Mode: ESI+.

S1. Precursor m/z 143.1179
75.0555 2
84.0446 2
84.0810 2
84.9596 11
86.0965 100 C5H12N+ (C2H3NO lost)
98.0601 7 C5H8NO+ (C2H7N lost)
98.0963 3
113.0294 2
116.0495 2
120.0236 9
Interpretation: The ion is C7H15N2O+. Class: Carboxylic acids and derivatives. Possibly formed in the source. Eluted at 0.6 min.

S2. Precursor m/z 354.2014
55.0547 1
70.0653 8 C4H8N+
84.0808 10 C5H10N+
101.0596 2
110.0711 2
116.0704 2
125.0711 2
128.0702 3 C6H10NO2+
130.0863 5 C6H12NO2+
183.1131 5 C9H15N2O2+
191.1186 6 C11H15N2O+
193.1337 1
209.0919 1
209.1274 1
210.1601 1
225.1241 3 C11H17N2O3+
239.1028 2
291.1698 59 C16H23N2O3+ (CH5NO2 lost)
292.1742 4
309.1814 12 C16H25N2O4+ (CH3NO lost)
310.2123 2
337.1754 3 C17H25N2O5+ (NH3 lost)
354.2031 100 C17H28N3O5+ precursor
Interpretation: Tentative composition C17H28N3O5+. Eluted at 0.5 min.

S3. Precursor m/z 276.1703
84.0442 3
84.0808 31 C5H10N+
86.0963 3
91.0543 18 C7H7+
112.0758 7 C6H10NO+
120.0807 27 C8H10N+
126.0545 2
129.1022 11 C6H13N2O+
130.0645 2
130.0866 2
138.0550 3
175.0866 23 C10H11N2O+
186.1273 9 C13H16N+ (C2H6N2O2 lost)
203.0814 7 C11H11N2O2+ (C4H11N lost)
231.1489 25 C14H19N2O+ (CH3NO lost)
258.0652 2
258.1224 7
259.1440 100 C15H19N2O2+ (NH3 lost)
276.1703 71 C15H22N3O2+ precursor
Interpretation: The ion is C15H22N3O2+. Class: Carboxylic acids and derivatives. Eluted at 0.6 min.
Candidates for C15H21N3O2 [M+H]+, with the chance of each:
0.41 3-(4-aminobutyl)-6-benzylpiperazine-2,5-dione, NCCCCC1NC(=O)C(Cc2ccccc2)NC1=O
0.59 not listed

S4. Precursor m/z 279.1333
70.0654 19 C4H8N+ pyrrolinium (proline/pyrrolidine immonium)
84.0810 6 C5H10N+
91.0543 8 C7H7+ benzyl/tropylium
114.0550 5 C5H8NO2+
116.0706 94 C5H10NO2+
119.0491 8 C8H7O+
120.0809 7 C8H10N+ phenylalanine immonium
131.0578 4
132.0806 4 C9H10N+
136.0757 100 C8H10NO+ tyrosine immonium
147.0443 4 C9H7O2+
234.1122 13 C13H16NO3+ (CH3NO lost)
261.1235 3
262.1066 9 C14H16NO4+ (NH3 lost)
279.1339 33 C14H19N2O4+ precursor
Interpretation: [M+H]+ of tyrosyl-proline (C14H18N2O4); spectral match. NC(Cc1ccc(O)cc1)C(=O)N1CCCC1C(=O)O. Eluted at 0.6 min.

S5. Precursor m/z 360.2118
58.0656 20 C3H8N+
70.0655 5 C4H8N+
72.0811 39 C4H10N+
84.0808 14 C5H10N+
86.0965 100 C5H12N+
111.0440 2
116.1071 5 C6H14NO+
129.1023 6 C6H13N2O+
148.0604 13 C5H10NO4+
185.1649 72 C10H21N2O+
213.1593 22 C11H21N2O2+
247.1287 11 C10H19N2O5+
Interpretation: Ion C16H30N3O6+, likely [M+H]+ of C16H29N3O6; structure open. Class: Polypeptides. Eluted at 0.6 min.
Candidates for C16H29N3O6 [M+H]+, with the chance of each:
0.48 Ile-Val-Glu, CCC(C)C(N)C(=O)NC(C(=O)NC(CCC(=O)O)C(=O)O)C(C)C
0.06 Leu-Val-Glu, CC(C)CC(N)C(=O)NC(C(=O)NC(CCC(=O)O)C(=O)O)C(C)C
0.04 Val-Ile-Glu, CCC(C)C(NC(=O)C(N)C(C)C)C(=O)NC(CCC(=O)O)C(=O)O
0.42 not listed

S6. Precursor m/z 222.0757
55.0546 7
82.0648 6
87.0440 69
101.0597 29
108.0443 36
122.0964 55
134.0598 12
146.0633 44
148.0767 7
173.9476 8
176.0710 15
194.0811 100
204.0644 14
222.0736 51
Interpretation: Not annotated. Eluted at 0.8 min.

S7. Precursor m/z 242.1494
70.0654 6 C4H8N+
74.0602 11 C3H8NO+
74.0715 2
83.0604 100 C4H7N2+
84.0445 10 C4H6NO+
84.0808 7 C5H10N+
86.0964 19 C5H12N+
95.0608 3
112.0367 11
129.0656 7 C5H9N2O2+
132.1019 5 C6H14NO2+
141.1022 4
153.0518 8
164.0819 24 C8H10N3O+ (C3H10O2 lost)
196.1106 7
196.1443 39 C10H18N3O+ (CH2O2 lost)
197.1280 12 C10H17N2O2+ (CH3NO lost)
206.0443 4
210.0873 57
214.1186 20 C9H16N3O3+ (C2H4 lost)
224.0900 16
225.1594 12
242.1501 78 C11H20N3O3+ precursor
Interpretation: The ion is C11H20N3O3+. Class: Carboxylic acids and derivatives. Eluted at 0.5 min.
Candidates, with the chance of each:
0.08 Gln-Leu, CC(C)CC(NC(=O)C(N)CCC(N)=O)C(=O)O as [M+H-H2O]+
0.06 CC(C)CC1NC(=O)C(CCC(N)=O)NC1=O as [M+H]+
0.03 Gln-Ile, CCC(C)C(NC(=O)C(N)CCC(N)=O)C(=O)O as [M+H-H2O]+
0.83 not listed

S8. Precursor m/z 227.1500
60.9326 6
68.0530 6
82.0653 7 C5H8N+
86.0965 100 C5H12N+
125.0824 10 C5H9N4+
127.8442 6
181.1455 62 C9H17N4+ (CH2O2 lost)
210.0767 60
216.7468 7
227.1510 63 C10H19N4O2+ precursor
Interpretation: Ion C10H19N4O2+, likely [M+H]+ of C10H18N4O2; structure open. Class: Carboxylic acids and derivatives. Eluted at 1.4 min.
Candidates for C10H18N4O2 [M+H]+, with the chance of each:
0.32 CC(C)CC(NCc1cn(C)nn1)C(=O)O
0.03 CC(C)CC(NCc1ncnn1C)C(=O)O
0.65 not listed

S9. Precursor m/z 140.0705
67.0546 6 C5H7+ (C2H3NO2 lost)
67.9353 5
69.0701 100 C5H9+ (C2HNO2 lost)
70.0652 15 C4H8N+ (C3H2O2 lost)
74.0967 6
80.9452 6
94.0652 6 C6H8N+ (CH2O2 lost)
95.0491 11 C6H7O+ (CH3NO lost)
97.0646 6 C6H9O+ (HNCO lost)
98.0601 5 C5H8NO+ (C2H2O lost)
112.0392 2
112.0757 22 C6H10NO+ (CO lost)
116.9655 40
122.0602 2
126.9720 2
140.0704 55 C7H10NO2+ precursor
Interpretation: The ion is C7H10NO2+. Eluted at 0.7 min.

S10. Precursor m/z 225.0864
84.0811 4 C5H10N+
126.0553 5 C6H8NO2+ (C4H5NO2 lost)
133.0759 10 C8H9N2+ (C2H4O4 lost)
179.0819 17 C9H11N2O2+ (CH2O2 lost)
207.0763 100 C10H11N2O3+ (H2O lost)
225.0879 9 C10H13N2O4+ precursor
Interpretation: Ion C10H13N2O4+, likely [M+H]+ of C10H12N2O4; structure open. Eluted at 1.5 min.
Candidates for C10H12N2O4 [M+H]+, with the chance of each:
0.28 3-[5-(2-carboxyethyl)pyrazin-2-yl]propanoic acid, O=C(O)CCc1cnc(CCC(=O)O)cn1
0.72 not listed

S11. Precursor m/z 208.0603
55.0547 10 C4H7+
60.0812 5
70.0654 4
77.9390 4
84.0809 9
101.0598 35
103.0541 6 C8H7+
107.0490 9 C7H7O+
108.0448 5 C6H6NO+
108.0809 76 C7H10N+ (C3O4 lost)
119.0854 5
120.0809 6 C8H10N+ (C2O4 lost)
131.0492 27 C9H7O+ (CH3NO3 lost)
149.0598 8 C9H9O2+ (CHNO2 lost)
162.0550 100 C9H8NO2+ (CH2O2 lost)
180.0655 65 C9H10NO3+ (CO lost)
189.1028 5
190.0508 7
208.0601 41 C10H10NO4+ precursor
Interpretation: The ion is C10H10NO4+. Eluted at 0.7 min.

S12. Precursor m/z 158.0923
56.0499 3
57.0452 16 C2H5N2+
72.0558 4
84.0445 56 C4H6NO+ (C2H6N2O lost)
85.0284 2
86.0965 2
87.0441 100 C4H7O2+ (C2H5N3 lost)
98.0601 2
102.0549 52 C4H8NO2+ (C2H4N2 lost)
111.0552 4
112.0757 7
129.0659 6 C5H9N2O2+ (CH3N lost)
158.0928 20 C6H12N3O2+ precursor
Interpretation: The ion is C6H12N3O2+. Eluted at 0.6 min.

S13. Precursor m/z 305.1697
60.9619 6
82.0745 7
84.0809 12 C5H10N+
86.0965 12 C5H12N+
99.8938 8
100.0756 100 C5H10NO+
116.0706 10 C5H10NO2+
146.0811 67 C6H12NO3+
156.8397 8
259.1649 31 C12H23N2O4+ (CH2O2 lost)
Interpretation: Ion C13H25N2O6+, likely [M+H]+ of C13H24N2O6; structure open. Class: Carboxylic acids and derivatives. Eluted at 1.0 min.
Candidates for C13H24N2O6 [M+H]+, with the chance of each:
0.05 CCC(C)C(NC(=O)C(NC(C)C(=O)O)C(C)O)C(=O)O (in silico)
0.05 CCC(C)C(NC(=O)C(C)NC(C(=O)O)C(C)O)C(=O)O (in silico)
0.90 not listed

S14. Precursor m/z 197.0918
56.9118 5
70.0652 10 C4H8N+
91.9484 6
136.0753 75 C8H10NO+ (CH3NO2 lost)
140.1027 6
151.0869 27 C8H11N2O+ (CH2O2 lost)
153.1020 11 C8H13N2O+ (CO2 lost)
154.0861 13 C8H12NO2+ (HNCO lost)
167.0821 8 C8H11N2O2+ (CH2O lost)
179.0813 37 C9H11N2O2+ (H2O lost)
180.0663 11 C9H10NO3+ (NH3 lost)
197.0922 100 C9H13N2O3+ precursor
Interpretation: The ion is C9H13N2O3+. Eluted at 0.9 min.

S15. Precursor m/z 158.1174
53.0391 3
56.0498 2
57.0452 20
70.0653 17 C4H8N+ (C4H8O2 lost)
71.0494 8 C4H7O+ (C4H9NO lost)
72.0558 2
72.0810 11 C4H10N+ (C4H6O2 lost)
81.0702 2
84.0445 59 C4H6NO+ (C4H10O lost)
84.0808 3
86.0601 35 C4H8NO+ (C4H8O lost)
87.0441 100 C4H7O2+ (C4H9N lost)
87.0679 33
88.0755 9 C4H10NO+ (C4H6O lost)
95.9155 2
96.0809 3
97.0076 4
98.0600 9 C5H8NO+ (C3H8O lost)
98.0964 74 C6H12N+ (C2H4O2 lost)
102.0549 60 C4H8NO2+ (C4H8 lost)
106.9925 6
112.0756 10 C6H10NO+ (C2H6O lost)
112.1122 3
116.0705 8 C5H10NO2+ (C3H6 lost)
122.0964 5 C8H12N+ (2 H2O lost)
125.0025 11
129.0654 3
130.0654 3
140.1071 22 C8H14NO+ (H2O lost)
158.1174 52 C8H16NO2+ precursor
Interpretation: Ion C8H16NO2+, likely [M+H]+ of C8H15NO2; structure open. Eluted at 0.8 min.
Candidates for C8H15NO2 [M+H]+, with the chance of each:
0.36 4-(2-methylprop-2-enylamino)butanoic acid, C=C(C)CNCCCC(=O)O
0.04 N-(5-oxohexyl)acetamide, CC(=O)CCCCNC(C)=O
0.60 not listed

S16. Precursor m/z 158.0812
56.0499 6 C3H6N+
57.0452 12
70.0654 9 C4H8N+ (C3H4O3 lost)
72.0560 2
72.0811 4 C4H10N+ (C3H2O3 lost)
84.0444 75 C4H6NO+ (C3H6O2 lost)
84.0808 3
85.0286 2
86.0965 21 C5H12N+ (C2O3 lost)
87.0441 81 C4H7O2+ (C3H5NO lost)
87.0997 2
97.0074 2
98.0600 8 C5H8NO+ (C2H4O2 lost)
98.0963 2
102.0549 45 C4H8NO2+ (C3H4O lost)
111.0553 6
112.0216 2
112.0756 89 C6H10NO+ (CH2O2 lost)
112.1120 22
125.0024 6
129.0660 4
130.0496 2
130.0862 7 C6H12NO2+ (CO lost)
140.0704 5 C7H10NO2+ (H2O lost)
158.0812 100 C7H12NO3+ precursor
Interpretation: The ion is C7H12NO3+. Eluted at 0.6 min.
Candidates, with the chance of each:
0.10 2-(ethylamino)pentanedioic acid, CCNC(CCC(=O)O)C(=O)O as [M+H-H2O]+
0.06 1-ethyl-5-oxopyrrolidine-2-carboxylic acid, CCN1C(=O)CCC1C(=O)O as [M+H]+
0.84 not listed

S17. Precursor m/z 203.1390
60.0449 5 C2H6NO+
70.0290 7 C3H4NO+
70.0654 20 C4H8N+
72.0446 10 C3H6NO+
72.0811 8 C4H10N+
73.0286 6 C3H5O2+
84.0445 24 C4H6NO+
84.0810 19 C5H10N+
86.0965 100 C5H12N+
98.0238 20 C4H4NO2+
99.0270 8
100.0755 6 C5H10NO+
101.0597 7 C5H9O2+
102.0551 5 C4H8NO2+
116.0340 23 C4H6NO3+ (C5H13N lost)
116.0706 6 C5H10NO2+ (C4H9NO lost)
117.0375 6
124.0756 11 C7H10NO+ (C2H9NO2 lost)
125.0794 21
126.0550 35 C6H8NO2+ (C3H11NO lost)
130.0864 10 C6H12NO2+ (C3H7NO lost)
132.1020 61 C6H14NO2+ (C3H5NO lost)
138.0548 51
140.1067 5 C8H14NO+ (CH5NO2 lost)
142.0861 7 C7H12NO2+ (C2H7NO lost)
143.0892 18
144.0657 11 C6H10NO3+ (C3H9N lost)
146.0811 11 C6H12NO3+ (C3H7N lost)
147.0844 8
156.1382 6
157.0764 34
157.1334 24 C8H17N2O+ (CH2O2 lost)
158.1173 8 C8H16NO2+ (CH3NO lost)
158.1535 7
185.1003 37
186.0218 9
Interpretation: Ion C9H19N2O3+, likely [M+H]+ of C9H18N2O3; structure open. Eluted at 0.5 min.

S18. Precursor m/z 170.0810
57.0651 5
70.0654 13 C4H8N+
83.0494 7 C5H7O+ (C3H5NO2 lost)
84.0441 8 C4H6NO+ (C4H6O2 lost)
88.9684 6
109.8504 5
110.0598 14 C6H8NO+ (C2H4O2 lost)
111.0442 8 C6H7O2+ (C2H5NO lost)
124.0756 64 C7H10NO+ (CH2O2 lost)
126.0548 7 C6H8NO2+ (C2H4O lost)
128.0703 5 C6H10NO2+ (C2H2O lost)
128.9504 11
142.0870 15 C7H12NO2+ (CO lost)
146.9612 13
152.0708 41 C8H10NO2+ (H2O lost)
170.0811 100 C8H12NO3+ precursor
Interpretation: The ion is C8H12NO3+. Eluted at 0.7 min.

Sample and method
Organism or sample type: Mus musculus
Acquired on: Q Exactive
Latitude and longitude as deposited: 40.10 N, 107.25 W
Strain: C57BL/6N
Material: feces
Time: day 48
Treatment: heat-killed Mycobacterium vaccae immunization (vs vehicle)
Social defeat: SHC
Setting: normal light:dark cycle
Method: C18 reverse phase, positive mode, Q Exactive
Data set: ONR Primary - Stool
